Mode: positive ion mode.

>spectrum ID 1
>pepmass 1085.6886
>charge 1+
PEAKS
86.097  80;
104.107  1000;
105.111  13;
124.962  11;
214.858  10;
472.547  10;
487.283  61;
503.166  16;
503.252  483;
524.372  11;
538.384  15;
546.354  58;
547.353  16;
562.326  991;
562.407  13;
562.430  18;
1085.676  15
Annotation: Composition C52H108KN2O14P2+; not identified further. Another ion of the same compound would help confirm this. Elutes at 2.8 min. Collision energy 25.
Peak assignments: 86.097: C5H12N+; 104.107: C5H14NO+

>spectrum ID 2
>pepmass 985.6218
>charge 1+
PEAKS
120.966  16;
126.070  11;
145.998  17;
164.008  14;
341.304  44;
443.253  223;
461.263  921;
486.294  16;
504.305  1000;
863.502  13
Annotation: Composition C46H96N2NaO14P2+; not identified further. Likely class: Glycerophospholipids. Elutes at 2.9 min. Collision energy 25.

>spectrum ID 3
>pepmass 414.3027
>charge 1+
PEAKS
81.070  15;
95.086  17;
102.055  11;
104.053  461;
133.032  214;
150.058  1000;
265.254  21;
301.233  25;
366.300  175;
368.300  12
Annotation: [M+H]+ of FA 18:1 amide of methionine, C23H43NO3S; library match, given at the level the spectrum supports. Elutes at 3.1 min. Collision energy 25.
Peak assignments: 81.070: C6H9+; 95.086: C7H11+; 102.055: C4H8NO2+; 104.053: C4H10NS+; 133.032: C5H9O2S+; 150.058: C5H12NO2S+; 265.254: C18H33O+; 366.300: C22H40NO3+ (CH4S lost); 368.300: C22H42NOS+ (CH2O2 lost)

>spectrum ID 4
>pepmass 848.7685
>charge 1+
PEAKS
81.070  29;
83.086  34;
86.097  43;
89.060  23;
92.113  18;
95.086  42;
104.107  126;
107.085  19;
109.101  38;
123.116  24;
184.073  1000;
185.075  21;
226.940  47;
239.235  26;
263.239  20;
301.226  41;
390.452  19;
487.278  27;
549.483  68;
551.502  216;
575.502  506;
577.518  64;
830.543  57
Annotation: Precursor ion composition C53H102NO6+; no structure assigned. Elutes at 2.7 min. Collision energy 25.
Peak assignments: 86.097: C5H12N+; 95.086: C7H11+; 104.107: C5H14NO+; 184.073: C9H12O4+•; 551.502: C35H67O4+; 575.502: C37H67O4+; 577.518: C37H69O4+

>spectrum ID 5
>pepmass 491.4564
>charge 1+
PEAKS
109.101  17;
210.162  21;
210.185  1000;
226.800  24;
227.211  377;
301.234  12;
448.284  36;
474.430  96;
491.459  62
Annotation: C31H59N2O2+; most likely C31H58N2O2 as [M+H]+. No structure assigned. Elutes at 3.5 min. Collision energy 25.
Peak assignments: 210.185: C13H24NO+; 227.211: C13H27N2O+; 474.430: C31H56NO2+ (NH3 lost); 491.459: precursor

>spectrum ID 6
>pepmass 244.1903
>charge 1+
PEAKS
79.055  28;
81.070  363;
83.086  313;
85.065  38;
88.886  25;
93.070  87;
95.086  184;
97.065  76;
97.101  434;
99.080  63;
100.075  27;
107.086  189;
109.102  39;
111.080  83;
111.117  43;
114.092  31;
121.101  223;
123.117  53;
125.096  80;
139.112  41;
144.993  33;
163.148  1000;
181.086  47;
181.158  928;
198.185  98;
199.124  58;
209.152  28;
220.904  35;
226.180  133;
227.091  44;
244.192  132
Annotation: Composition C13H26NO3+; not identified further. Elutes at 3.4 min. Collision energy 25.
Peak assignments: 81.070: C6H9+; 83.086: C6H11+; 93.070: C7H9+; 95.086: C7H11+; 97.065: C6H9O+; 97.101: C7H13+; 99.080: C6H11O+; 107.086: C8H11+; 111.080: C7H11O+; 111.117: C8H15+; 121.101: C9H13+; 123.117: C9H15+; 125.096: C8H13O+; 139.112: C9H15O+; 163.148: C12H19+ (CH7NO3 lost); 181.158: C12H21O+ (CH5NO2 lost); 198.185: C12H24NO+ (CH2O2 lost); 226.180: C13H24NO2+ (H2O lost); 244.192: precursor

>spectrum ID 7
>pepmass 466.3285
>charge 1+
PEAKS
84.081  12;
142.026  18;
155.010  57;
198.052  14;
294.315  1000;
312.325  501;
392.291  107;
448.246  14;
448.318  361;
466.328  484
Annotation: Composition C23H49NO6P+; not identified further. Elutes at 3.3 min. Collision energy 25.
Peak assignments: 155.010: C3H8O5P+; 294.315: C20H40N+; 312.325: C20H42NO+; 448.318: C23H47NO5P+ (H2O lost); 466.328: precursor

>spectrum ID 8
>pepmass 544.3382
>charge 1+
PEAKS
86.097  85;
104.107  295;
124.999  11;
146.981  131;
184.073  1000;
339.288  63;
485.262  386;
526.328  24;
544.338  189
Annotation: Lipid LPC 20:4 (C28H50NO7P, [M+H]+); chains and positions are not fixed. Elutes at 3.3 min. Collision energy 25.
Peak assignments: 86.097: C5H12N+; 104.107: C5H14NO+; 184.073: C5H15NO4P+; 544.338: precursor

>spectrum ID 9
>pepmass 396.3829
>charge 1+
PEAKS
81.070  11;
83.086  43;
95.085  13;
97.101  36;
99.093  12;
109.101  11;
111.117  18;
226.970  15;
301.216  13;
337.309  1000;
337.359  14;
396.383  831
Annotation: C25H50NO2+; most likely C25H50NO2 as [M]+. No structure assigned. Likely class: Organonitrogen compounds. Elutes at 2.9 min. Collision energy 25.
Peak assignments: 83.086: C6H11+; 337.309: C22H41O2+ (C3H9N lost); 396.383: precursor

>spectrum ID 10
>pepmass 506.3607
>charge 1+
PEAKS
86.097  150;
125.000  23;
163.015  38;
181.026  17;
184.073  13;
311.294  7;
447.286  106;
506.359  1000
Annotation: Composition C26H53NO6P+; not identified further. Elutes at 2.7 min. Collision energy 25.
Peak assignments: 86.097: C5H12N+; 125.000: C2H6O4P+; 163.015: C5H8O4P+; 181.026: C5H10O5P+; 184.073: C5H15NO4P+; 311.294: C20H39O2+; 447.286: C23H44O6P+ (C3H9N lost); 506.359: precursor

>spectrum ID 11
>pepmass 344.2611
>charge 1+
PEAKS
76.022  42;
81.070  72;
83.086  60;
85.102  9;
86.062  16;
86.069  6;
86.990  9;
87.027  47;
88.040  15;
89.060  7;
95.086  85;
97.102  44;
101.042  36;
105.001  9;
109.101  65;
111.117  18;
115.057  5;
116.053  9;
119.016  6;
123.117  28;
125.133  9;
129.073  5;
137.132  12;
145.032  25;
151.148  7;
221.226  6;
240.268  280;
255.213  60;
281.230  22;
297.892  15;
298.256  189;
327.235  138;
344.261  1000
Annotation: C19H38NO2S+; most likely C19H37NO2S as [M+H]+. No structure assigned. Elutes at 3.2 min. Collision energy 25.
Structure candidates for C19H37NO2S [M+H]+, most likely first: CCCCCCCCCCCCCCCC1NC(C(=O)O)CS1 (in silico) (22%); other (78%)
Peak assignments: 76.022: C2H6NS+; 81.070: C6H9+; 83.086: C6H11+; 87.027: C4H7S+; 88.040: C3H6NO2+; 95.086: C7H11+; 97.102: C7H13+; 101.042: C5H9S+; 109.101: C8H13+; 111.117: C8H15+; 123.117: C9H15+; 137.132: C10H17+; 145.032: C6H9O2S+; 240.268: C16H34N+; 281.230: C18H33S+ (CH5NO2 lost); 298.256: C18H36NS+ (CH2O2 lost); 327.235: C19H35O2S+ (NH3 lost); 344.261: precursor

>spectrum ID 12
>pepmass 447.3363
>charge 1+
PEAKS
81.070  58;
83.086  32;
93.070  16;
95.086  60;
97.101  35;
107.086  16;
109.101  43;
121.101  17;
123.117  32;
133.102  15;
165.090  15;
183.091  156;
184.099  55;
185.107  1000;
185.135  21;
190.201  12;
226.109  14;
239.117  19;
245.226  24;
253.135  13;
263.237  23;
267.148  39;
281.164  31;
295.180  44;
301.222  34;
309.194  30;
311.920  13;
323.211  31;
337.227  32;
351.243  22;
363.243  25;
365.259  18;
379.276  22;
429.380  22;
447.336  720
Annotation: C30H43N2O+; most likely C30H42N2O as [M+H]+. No structure assigned. Elutes at 3.6 min. Collision energy 25.
Peak assignments: 81.070: C6H9+; 95.086: C7H11+; 109.101: C8H13+; 183.091: C12H11N2+; 185.107: C12H13N2+; 295.180: C19H23N2O+; 447.336: precursor

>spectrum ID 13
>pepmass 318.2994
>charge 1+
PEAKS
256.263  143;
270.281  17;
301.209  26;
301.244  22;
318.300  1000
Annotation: Composition C18H40NO3+; not identified further. Elutes at 3.5 min. Collision energy 25.
Peak assignments: 256.263: C16H34NO+ (C2H6O2 lost); 318.300: precursor

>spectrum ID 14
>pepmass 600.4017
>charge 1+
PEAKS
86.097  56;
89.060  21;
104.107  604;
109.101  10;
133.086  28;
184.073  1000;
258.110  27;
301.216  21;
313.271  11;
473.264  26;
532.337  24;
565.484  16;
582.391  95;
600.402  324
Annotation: Lipid: LPC 24:4 (C32H58NO7P, [M+H]+). Elutes at 2.6 min. Collision energy 25.
Peak assignments: 86.097: C5H12N+; 104.107: C5H14NO+; 184.073: C5H15NO4P+; 582.391: C32H57NO6P+ (H2O lost); 600.402: precursor

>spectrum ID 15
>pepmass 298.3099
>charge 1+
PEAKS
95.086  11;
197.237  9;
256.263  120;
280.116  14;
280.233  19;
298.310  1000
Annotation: Composition C19H40NO+; not identified further. Elutes at 3.7 min. Collision energy 25.
Peak assignments: 95.086: C7H11+; 256.263: C16H34NO+ (C3H6 lost); 298.310: precursor

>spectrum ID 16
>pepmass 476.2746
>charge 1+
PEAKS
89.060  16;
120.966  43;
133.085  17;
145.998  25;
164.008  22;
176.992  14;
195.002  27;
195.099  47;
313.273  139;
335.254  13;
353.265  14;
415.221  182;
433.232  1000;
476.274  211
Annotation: C21H44NNaO7P+; most likely C21H44NO7P as [M+Na]+. No structure assigned. Elutes at 3.3 min. Collision energy 25.
Peak assignments: 313.273: C19H37O3+; 415.221: C19H37NaO6P+ (C2H7NO lost); 433.232: C19H39NaO7P+ (C2H5N lost); 476.274: precursor

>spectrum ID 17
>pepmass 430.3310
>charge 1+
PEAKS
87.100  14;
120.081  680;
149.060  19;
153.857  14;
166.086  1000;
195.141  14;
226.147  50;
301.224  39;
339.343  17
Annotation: C27H44NO3+; most likely C27H43NO3 as [M+H]+. No structure assigned. Elutes at 3.6 min. Collision energy 25.
Peak assignments: 120.081: C8H10N+; 166.086: C9H12NO2+

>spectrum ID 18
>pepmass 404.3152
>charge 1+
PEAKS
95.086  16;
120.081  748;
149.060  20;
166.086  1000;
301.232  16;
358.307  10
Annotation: Putatively Phe-C16:0 (C25H41NO3, [M+H]+): CCCCCCCCCCCCCCCC(=O)NC(Cc1ccccc1)C(=O)O Ambiguous: FA 16:0 amide of phenylalanine fits too. Elutes at 3.4 min. Collision energy 25.
Peak assignments: 95.086: C7H11+; 120.081: C8H10N+; 149.060: C9H9O2+; 166.086: C9H12NO2+

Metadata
Species: Mus musculus
Acquired on: Thermo Q Exactive Plus Orbitrap
This injection: method: positive mode, reversed phase C18; material: liver; genotype: wild type; treatment: 24 h fasting, no NAC; chromatography: Reversed phase; ACQUITY UPLC CSH C18 (100 x 2.1mm,1.7um)
Study: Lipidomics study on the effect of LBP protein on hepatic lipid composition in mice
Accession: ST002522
